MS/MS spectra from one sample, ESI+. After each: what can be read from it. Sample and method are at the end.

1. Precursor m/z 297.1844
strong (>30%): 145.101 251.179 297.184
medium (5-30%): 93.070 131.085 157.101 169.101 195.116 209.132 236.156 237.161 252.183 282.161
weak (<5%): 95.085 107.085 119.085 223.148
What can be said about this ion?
Composition C20H25O2+; not identified further. Class: Prenol lipids. Eluted at 10.1 min.
Peak assignments: 93.070 = C7H9+ | 95.085 = C7H11+ | 107.085 = C8H11+ (C12H14O2 lost) | 119.085 = C9H11+ (C11H14O2 lost) | 131.085 = C10H11+ (C10H14O2 lost) | 145.101 = C11H13+ (C9H12O2 lost) | 157.101 = C12H13+ (C8H12O2 lost) | 169.101 = C13H13+ (C7H12O2 lost) | 195.116 = C15H15+ (C5H10O2 lost) | 209.132 = C16H17+ (C4H8O2 lost) | 223.148 = C17H19+ (C3H6O2 lost) | 236.156 = C18H20+• | 251.179 = C19H23+ (CH2O2 lost) | 282.161 = C19H22O2+• | 297.184 = C20H25O2+ (precursor)

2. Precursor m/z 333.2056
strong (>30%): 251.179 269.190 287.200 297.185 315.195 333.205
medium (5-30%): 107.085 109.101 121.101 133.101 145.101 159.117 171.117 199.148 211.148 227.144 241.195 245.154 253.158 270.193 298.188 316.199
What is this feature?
Composition C20H29O4+; not identified further. Eluted at 10.1 min.
Peak assignments: 107.085 = C8H11+ | 109.101 = C8H13+ | 121.101 = C9H13+ | 133.101 = C10H13+ | 145.101 = C11H13+ (C9H16O4 lost) | 159.117 = C12H15+ (C8H14O4 lost) | 171.117 = C13H15+ (C7H14O4 lost) | 199.148 = C15H19+ (C5H10O4 lost) | 211.148 = C16H19+ (C4H10O4 lost) | 227.144 = C16H19O+ (C4H10O3 lost) | 241.195 = C18H25+ (C2H4O4 lost) | 245.154 = C16H21O2+ (C4H8O2 lost) | 251.179 = C19H23+ (CH6O4 lost) | 253.158 = C18H21O+ (C2H8O3 lost) | 269.190 = C19H25O+ (CH2O2 + H2O lost) | 287.200 = C19H27O2+ (CH2O2 lost) | 297.185 = C20H25O2+ (2 H2O lost) | 315.195 = C20H27O3+ (H2O lost) | 333.205 = C20H29O4+ (precursor)

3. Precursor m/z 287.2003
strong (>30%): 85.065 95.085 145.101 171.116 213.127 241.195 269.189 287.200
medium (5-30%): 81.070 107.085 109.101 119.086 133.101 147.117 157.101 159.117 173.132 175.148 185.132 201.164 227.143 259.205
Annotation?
Composition C19H27O2+; not identified further. Eluted at 10.1 min.
Peak assignments: 81.070 = C6H9+ | 85.065 = C5H9O+ | 95.085 = C7H11+ (C12H16O2 lost) | 107.085 = C8H11+ (C11H16O2 lost) | 109.101 = C8H13+ (C11H14O2 lost) | 119.086 = C9H11+ (C10H16O2 lost) | 133.101 = C10H13+ (C9H14O2 lost) | 145.101 = C11H13+ (C8H14O2 lost) | 147.117 = C11H15+ (C8H12O2 lost) | 157.101 = C12H13+ (C7H14O2 lost) | 159.117 = C12H15+ (C7H12O2 lost) | 171.116 = C13H15+ (C6H12O2 lost) | 173.132 = C13H17+ (C6H10O2 lost) | 175.148 = C13H19+ (C6H8O2 lost) | 185.132 = C14H17+ (C5H10O2 lost) | 201.164 = C15H21+ (C4H6O2 lost) | 213.127 = C15H17O+ (C4H10O lost) | 227.143 = C16H19O+ (C3H8O lost) | 241.195 = C18H25+ (CH2O2 lost) | 259.205 = C18H27O+ (CO lost) | 269.189 = C19H25O+ (H2O lost) | 287.200 = C19H27O2+ (precursor)

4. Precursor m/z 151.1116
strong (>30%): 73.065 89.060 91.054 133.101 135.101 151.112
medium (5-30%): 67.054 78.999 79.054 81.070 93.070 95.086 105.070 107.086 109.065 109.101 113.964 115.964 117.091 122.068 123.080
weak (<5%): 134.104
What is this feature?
Composition C10H15O+; not identified further. Eluted at 10.1 min.
Peak assignments: 67.054 = C5H7+ (C5H8O lost) | 73.065 = C4H9O+ (C6H6 lost) | 79.054 = C6H7+ (C4H8O lost) | 81.070 = C6H9+ (C4H6O lost) | 91.054 = C7H7+ (C3H8O lost) | 93.070 = C7H9+ (C3H6O lost) | 95.086 = C7H11+ (C3H4O lost) | 105.070 = C8H9+ (C2H6O lost) | 107.086 = C8H11+ (C2H4O lost) | 109.065 = C7H9O+ (C3H6 lost) | 109.101 = C8H13+ (C2H2O lost) | 123.080 = C8H11O+ (C2H4 lost) | 133.101 = C10H13+ (H2O lost) | 151.112 = C10H15O+ (precursor)

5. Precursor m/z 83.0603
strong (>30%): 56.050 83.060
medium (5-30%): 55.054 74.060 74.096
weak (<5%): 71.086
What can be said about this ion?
Ion C4H7N2+, likely [M+H]+ of C4H6N2; structure open. Eluted at 10.1 min.
Ranked candidates for C4H6N2 [M+H]+: Fomepizole, Cc1cn[nH]c1: 0.38 | 4-methylimidazole, Cc1cnc[nH]1: 0.07 | not listed: 0.55
Peak assignments: 56.050 = C3H6N+ (HCN lost) | 83.060 = C4H7N2+ (precursor)

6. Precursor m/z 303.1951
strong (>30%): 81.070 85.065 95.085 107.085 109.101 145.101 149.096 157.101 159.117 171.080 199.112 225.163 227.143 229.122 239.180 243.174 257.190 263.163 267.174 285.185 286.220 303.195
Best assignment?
Composition C19H27O3+; not identified further. Eluted at 10.1 min.
Peak assignments: 81.070 = C6H9+ | 85.065 = C5H9O+ | 95.085 = C7H11+ | 107.085 = C8H11+ (C11H16O3 lost) | 109.101 = C8H13+ (C11H14O3 lost) | 145.101 = C11H13+ (C8H14O3 lost) | 149.096 = C10H13O+ (C9H14O2 lost) | 157.101 = C12H13+ (C7H14O3 lost) | 159.117 = C12H15+ (C7H12O3 lost) | 171.080 = C12H11O+ (C7H16O2 lost) | 199.112 = C14H15O+ (C5H12O2 lost) | 225.163 = C17H21+ (C2H6O3 lost) | 227.143 = C16H19O+ (C3H8O2 lost) | 229.122 = C15H17O2+ (C4H10O lost) | 239.180 = C18H23+ (CH2O2 + H2O lost) | 243.174 = C17H23O+ (C2H4O2 lost) | 257.190 = C18H25O+ (CH2O2 lost) | 263.163 = C16H23O3+ (C3H4 lost) | 267.174 = C19H23O+ (2 H2O lost) | 285.185 = C19H25O2+ (H2O lost) | 303.195 = C19H27O3+ (precursor)

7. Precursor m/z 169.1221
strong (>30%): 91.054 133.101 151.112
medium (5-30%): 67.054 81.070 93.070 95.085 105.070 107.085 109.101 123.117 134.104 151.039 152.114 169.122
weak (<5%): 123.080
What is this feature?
Composition C10H17O2+; not identified further. Class: Lactones. Eluted at 10.1 min.
Peak assignments: 67.054 = C5H7+ (C5H10O2 lost) | 81.070 = C6H9+ (C4H8O2 lost) | 91.054 = C7H7+ (C3H10O2 lost) | 93.070 = C7H9+ (C3H8O2 lost) | 95.085 = C7H11+ (C3H6O2 lost) | 105.070 = C8H9+ (C2H8O2 lost) | 107.085 = C8H11+ (C2H6O2 lost) | 109.101 = C8H13+ (C2H4O2 lost) | 123.080 = C8H11O+ (C2H6O lost) | 123.117 = C9H15+ (CH2O2 lost) | 133.101 = C10H13+ (2 H2O lost) | 151.112 = C10H15O+ (H2O lost) | 169.122 = C10H17O2+ (precursor)

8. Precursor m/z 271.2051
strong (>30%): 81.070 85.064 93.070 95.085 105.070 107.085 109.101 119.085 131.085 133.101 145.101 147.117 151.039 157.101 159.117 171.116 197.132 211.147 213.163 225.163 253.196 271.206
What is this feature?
Composition C19H27O+; not identified further. Class: Steroids and steroid derivatives. Eluted at 10.1 min.
Peak assignments: 81.070 = C6H9+ (C13H18O lost) | 85.064 = C5H9O+ (C14H18 lost) | 93.070 = C7H9+ (C12H18O lost) | 95.085 = C7H11+ (C12H16O lost) | 105.070 = C8H9+ (C11H18O lost) | 107.085 = C8H11+ (C11H16O lost) | 109.101 = C8H13+ (C11H14O lost) | 119.085 = C9H11+ (C10H16O lost) | 131.085 = C10H11+ (C9H16O lost) | 133.101 = C10H13+ (C9H14O lost) | 145.101 = C11H13+ (C8H14O lost) | 147.117 = C11H15+ (C8H12O lost) | 157.101 = C12H13+ (C7H14O lost) | 159.117 = C12H15+ (C7H12O lost) | 171.116 = C13H15+ (C6H12O lost) | 197.132 = C15H17+ (C4H10O lost) | 211.147 = C16H19+ (C3H8O lost) | 213.163 = C16H21+ (C3H6O lost) | 225.163 = C17H21+ (C2H6O lost) | 253.196 = C19H25+ (H2O lost) | 271.206 = C19H27O+ (precursor)

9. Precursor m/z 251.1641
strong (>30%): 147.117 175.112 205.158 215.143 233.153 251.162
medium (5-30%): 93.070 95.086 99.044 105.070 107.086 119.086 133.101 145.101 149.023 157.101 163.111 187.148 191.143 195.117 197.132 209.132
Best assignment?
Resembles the [M+H]+ spectrum of Damsin (C=C1C(=O)OC2C1CCC(C)C1CCC(=O)C12C, m/z 249.1485); the precursor differs by +H2. Ion C15H23O3+, neutral C15H22O3. Probably two more hydrogens (a reduced form); the site is not known. The link is tentative. Eluted at 10.2 min.
Peak assignments: 93.070 = C7H9+ (C8H14O3 lost) | 95.086 = C7H11+ (C8H12O3 lost) | 105.070 = C8H9+ (C7H14O3 lost) | 107.086 = C8H11+ (C7H12O3 lost) | 119.086 = C9H11+ (C6H12O3 lost) | 133.101 = C10H13+ (C5H10O3 lost) | 145.101 = C11H13+ (C4H10O3 lost) | 147.117 = C11H15+ (C4H8O3 lost) | 157.101 = C12H13+ (C3H10O3 lost) | 163.111 = C11H15O+ (C4H8O2 lost) | 175.112 = C12H15O+ (C3H8O2 lost) | 187.148 = C14H19+ (CH2O2 + H2O lost) | 191.143 = C13H19O+ (C2H4O2 lost) | 197.132 = C15H17+ (3 H2O lost) | 205.158 = C14H21O+ (CH2O2 lost) | 215.143 = C15H19O+ (2 H2O lost) | 233.153 = C15H21O2+ (H2O lost) | 251.162 = C15H23O3+ (precursor)

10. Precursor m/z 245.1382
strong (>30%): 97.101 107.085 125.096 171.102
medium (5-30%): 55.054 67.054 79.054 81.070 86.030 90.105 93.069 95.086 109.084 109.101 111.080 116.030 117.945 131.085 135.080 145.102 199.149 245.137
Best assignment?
Composition C12H21O5+; not identified further. Eluted at 10.2 min.
Peak assignments: 55.054 = C4H7+ (C8H14O5 lost) | 67.054 = C5H7+ (C7H14O5 lost) | 79.054 = C6H7+ (C6H14O5 lost) | 81.070 = C6H9+ (C6H12O5 lost) | 93.069 = C7H9+ (C5H12O5 lost) | 95.086 = C7H11+ (C5H10O5 lost) | 97.101 = C7H13+ (C5H8O5 lost) | 107.085 = C8H11+ (C4H10O5 lost) | 109.101 = C8H13+ (C4H8O5 lost) | 111.080 = C7H11O+ (C5H10O4 lost) | 125.096 = C8H13O+ (C4H8O4 lost) | 131.085 = C10H11+ (C2H10O5 lost) | 135.080 = C9H11O+ (C3H10O4 lost) | 145.102 = C11H13+ (CH8O5 lost) | 171.102 = C9H15O3+ (C3H6O2 lost) | 245.137 = C12H21O5+ (precursor)

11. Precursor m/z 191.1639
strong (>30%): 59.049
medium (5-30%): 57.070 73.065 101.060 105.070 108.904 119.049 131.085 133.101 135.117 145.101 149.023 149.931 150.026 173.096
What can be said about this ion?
Ion C10H23O3+, likely [M+H]+ of C10H22O3; structure open. Class: Organooxygen compounds. Eluted at 10.2 min.
Ranked candidates for C10H22O3 [M+H]+: 1-(1-butoxypropan-2-yloxy)propan-2-ol, CCCCOCC(C)OCC(C)O: 0.17 | 3-(3-butoxypropoxy)propan-1-ol, CCCCOCCCOCCCO (in silico): 0.03 | not listed: 0.80
Peak assignments: 57.070 = C4H9+ (C6H14O3 lost) | 59.049 = C3H7O+ (C7H16O2 lost) | 73.065 = C4H9O+ (C6H14O2 lost) | 101.060 = C5H9O2+ (C5H14O lost)

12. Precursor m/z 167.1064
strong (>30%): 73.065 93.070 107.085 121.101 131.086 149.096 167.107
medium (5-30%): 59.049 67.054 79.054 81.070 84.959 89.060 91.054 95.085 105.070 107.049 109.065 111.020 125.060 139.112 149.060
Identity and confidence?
Composition C10H15O2+; not identified further. Eluted at 10.2 min.
Peak assignments: 59.049 = C3H7O+ (C7H8O lost) | 67.054 = C5H7+ (C5H8O2 lost) | 73.065 = C4H9O+ (C6H6O lost) | 79.054 = C6H7+ (C4H8O2 lost) | 81.070 = C6H9+ (C4H6O2 lost) | 91.054 = C7H7+ (C3H8O2 lost) | 93.070 = C7H9+ (C3H6O2 lost) | 95.085 = C7H11+ (C3H4O2 lost) | 105.070 = C8H9+ (C2H6O2 lost) | 107.049 = C7H7O+ (C3H8O lost) | 107.085 = C8H11+ (C2H4O2 lost) | 109.065 = C7H9O+ (C3H6O lost) | 121.101 = C9H13+ (CH2O2 lost) | 125.060 = C7H9O2+ (C3H6 lost) | 131.086 = C10H11+ (2 H2O lost) | 139.112 = C9H15O+ (CO lost) | 149.096 = C10H13O+ (H2O lost) | 167.107 = C10H15O2+ (precursor)

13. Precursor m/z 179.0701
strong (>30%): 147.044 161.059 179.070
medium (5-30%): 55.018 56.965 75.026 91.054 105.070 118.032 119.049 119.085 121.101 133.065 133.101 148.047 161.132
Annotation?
Formula C10H10O3, ion [M+H]+. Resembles Coniferyl aldehyde (COc1cc(C=CC=O)ccc1O) but not peak for peak; possibly an isomer. Compound class: Phenols. Eluted at 10.2 min.
Peak assignments: 55.018 = C3H3O+ (C7H8O2 lost) | 91.054 = C7H7+ (C3H4O3 lost) | 105.070 = C8H9+ (C2H2O3 lost) | 119.049 = C8H7O+ (C2H4O2 lost) | 133.065 = C9H9O+ (CH2O2 lost) | 147.044 = C9H7O2+ (CH4O lost) | 161.059 = C10H9O2+ (H2O lost) | 179.070 = C10H11O3+ (precursor)

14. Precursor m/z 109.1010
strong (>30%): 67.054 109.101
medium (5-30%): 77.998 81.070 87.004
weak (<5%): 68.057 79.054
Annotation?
Composition C8H13+; not identified further. Eluted at 10.2 min.
Peak assignments: 67.054 = C5H7+ (C3H6 lost) | 79.054 = C6H7+ (C2H6 lost) | 81.070 = C6H9+ (C2H4 lost) | 109.101 = C8H13+ (precursor)

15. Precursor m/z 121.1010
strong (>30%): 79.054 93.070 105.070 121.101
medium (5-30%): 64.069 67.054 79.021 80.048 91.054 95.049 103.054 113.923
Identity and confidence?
Composition C9H13+; not identified further. Eluted at 10.2 min.
Peak assignments: 67.054 = C5H7+ (C4H6 lost) | 79.054 = C6H7+ (C3H6 lost) | 91.054 = C7H7+ (C2H6 lost) | 93.070 = C7H9+ (C2H4 lost) | 105.070 = C8H9+ (CH4 lost) | 121.101 = C9H13+ (precursor)

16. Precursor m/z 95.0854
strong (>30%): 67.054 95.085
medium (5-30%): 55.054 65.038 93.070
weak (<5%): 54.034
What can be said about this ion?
Composition C7H11+; not identified further. May be an in-source fragment. Eluted at 10.2 min.
Peak assignments: 55.054 = C4H7+ (C3H4 lost) | 65.038 = C5H5+ (C2H6 lost) | 67.054 = C5H7+ (C2H4 lost) | 95.085 = C7H11+ (precursor)

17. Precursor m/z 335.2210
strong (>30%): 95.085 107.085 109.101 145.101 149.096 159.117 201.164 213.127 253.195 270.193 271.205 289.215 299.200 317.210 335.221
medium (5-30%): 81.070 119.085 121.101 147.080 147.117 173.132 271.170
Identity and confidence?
Ion C20H31O4+, likely [M+H]+ of C20H30O4; structure open. Class: Prenol lipids. Eluted at 10.3 min.
Ranked candidates for C20H30O4 [M+H]+: C=CC1(C)CC(O)C2(CCC3C(C)(C(=O)O)CCCC3(C)C2=O)C1: 0.09 | 8alpha-8-Hydroxy-12-oxo-13-abieten-18-oic acid, CC(C)C1=CC2(O)CCC3C(C)(C(=O)O)CCCC3(C)C2CC1=O: 0.07 | not listed: 0.84
Peak assignments: 81.070 = C6H9+ | 95.085 = C7H11+ | 107.085 = C8H11+ | 109.101 = C8H13+ | 119.085 = C9H11+ | 121.101 = C9H13+ | 145.101 = C11H13+ (C9H18O4 lost) | 147.080 = C10H11O+ (C10H20O3 lost) | 147.117 = C11H15+ (C9H16O4 lost) | 149.096 = C10H13O+ (C10H18O3 lost) | 159.117 = C12H15+ (C8H16O4 lost) | 173.132 = C13H17+ (C7H14O4 lost) | 201.164 = C15H21+ (C5H10O4 lost) | 253.195 = C19H25+ (CH6O4 lost) | 271.170 = C18H23O2+ (C2H8O2 lost) | 271.205 = C19H27O+ (CH2O2 + H2O lost) | 289.215 = C19H29O2+ (CH2O2 lost) | 299.200 = C20H27O2+ (2 H2O lost) | 317.210 = C20H29O3+ (H2O lost) | 335.221 = C20H31O4+ (precursor)

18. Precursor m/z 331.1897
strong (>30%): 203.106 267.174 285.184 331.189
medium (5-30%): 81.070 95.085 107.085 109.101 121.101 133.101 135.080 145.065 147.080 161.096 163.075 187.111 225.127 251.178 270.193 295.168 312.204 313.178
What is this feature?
Composition C20H27O4+; not identified further. Eluted at 10.3 min.
Peak assignments: 81.070 = C6H9+ | 95.085 = C7H11+ | 107.085 = C8H11+ | 109.101 = C8H13+ | 121.101 = C9H13+ | 133.101 = C10H13+ (C10H14O4 lost) | 135.080 = C9H11O+ (C11H16O3 lost) | 145.065 = C10H9O+ (C10H18O3 lost) | 147.080 = C10H11O+ (C10H16O3 lost) | 161.096 = C11H13O+ (C9H14O3 lost) | 163.075 = C10H11O2+ (C10H16O2 lost) | 187.111 = C13H15O+ (C7H12O3 lost) | 203.106 = C13H15O2+ (C7H12O2 lost) | 225.127 = C16H17O+ (C4H10O3 lost) | 267.174 = C19H23O+ (CH2O2 + H2O lost) | 285.184 = C19H25O2+ (CH2O2 lost) | 295.168 = C20H23O2+ (2 H2O lost) | 331.189 = C20H27O4+ (precursor)

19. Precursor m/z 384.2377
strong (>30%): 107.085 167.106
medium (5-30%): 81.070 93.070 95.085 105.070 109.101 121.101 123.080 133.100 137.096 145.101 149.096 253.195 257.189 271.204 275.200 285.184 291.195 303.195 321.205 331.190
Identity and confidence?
Ion C20H34NO6+, likely [M+NH4]+ of C20H30O6; structure open. Class: Prenol lipids. Eluted at 10.3 min.
Peak assignments: 81.070 = C6H9+ | 93.070 = C7H9+ | 95.085 = C7H11+ | 105.070 = C8H9+ | 107.085 = C8H11+ | 109.101 = C8H13+ | 121.101 = C9H13+ | 123.080 = C8H11O+ | 133.100 = C10H13+ | 137.096 = C9H13O+ | 145.101 = C11H13+ | 149.096 = C10H13O+ | 167.106 = C10H15O2+ | 253.195 = C19H25+ (CH9NO6 lost) | 257.189 = C18H25O+ (C2H9NO5 lost) | 275.200 = C18H27O2+ (C2H7NO4 lost) | 285.184 = C19H25O2+ (CH9NO4 lost) | 291.195 = C18H27O3+ (C2H7NO3 lost) | 303.195 = C19H27O3+ (CH7NO3 lost) | 321.205 = C19H29O4+ (CH5NO2 lost) | 331.190 = C20H27O4+ (2 H2O + NH3 lost)

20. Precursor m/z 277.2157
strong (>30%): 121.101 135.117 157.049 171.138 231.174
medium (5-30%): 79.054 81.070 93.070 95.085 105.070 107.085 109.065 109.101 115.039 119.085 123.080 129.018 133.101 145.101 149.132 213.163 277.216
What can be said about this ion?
Composition C18H29O2+; not identified further. Eluted at 10.3 min.
Peak assignments: 79.054 = C6H7+ (C12H22O2 lost) | 81.070 = C6H9+ (C12H20O2 lost) | 93.070 = C7H9+ (C11H20O2 lost) | 95.085 = C7H11+ (C11H18O2 lost) | 105.070 = C8H9+ (C10H20O2 lost) | 107.085 = C8H11+ (C10H18O2 lost) | 109.065 = C7H9O+ (C11H20O lost) | 109.101 = C8H13+ (C10H16O2 lost) | 119.085 = C9H11+ (C9H18O2 lost) | 121.101 = C9H13+ (C9H16O2 lost) | 123.080 = C8H11O+ (C10H18O lost) | 133.101 = C10H13+ (C8H16O2 lost) | 135.117 = C10H15+ (C8H14O2 lost) | 145.101 = C11H13+ (C7H16O2 lost) | 149.132 = C11H17+ (C7H12O2 lost) | 171.138 = C10H19O2+ (C8H10 lost) | 213.163 = C16H21+ (C2H8O2 lost) | 231.174 = C16H23O+ (C2H6O lost) | 277.216 = C18H29O2+ (precursor)

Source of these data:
Organisms in the study include: Bacteria, Fungi
MS platform: Q Exactive Plus
Method: reverse phase LC-MS/MS, Q Exactive Plus
Extract: 50% methanol soak
Material: wood shavings extract
Study: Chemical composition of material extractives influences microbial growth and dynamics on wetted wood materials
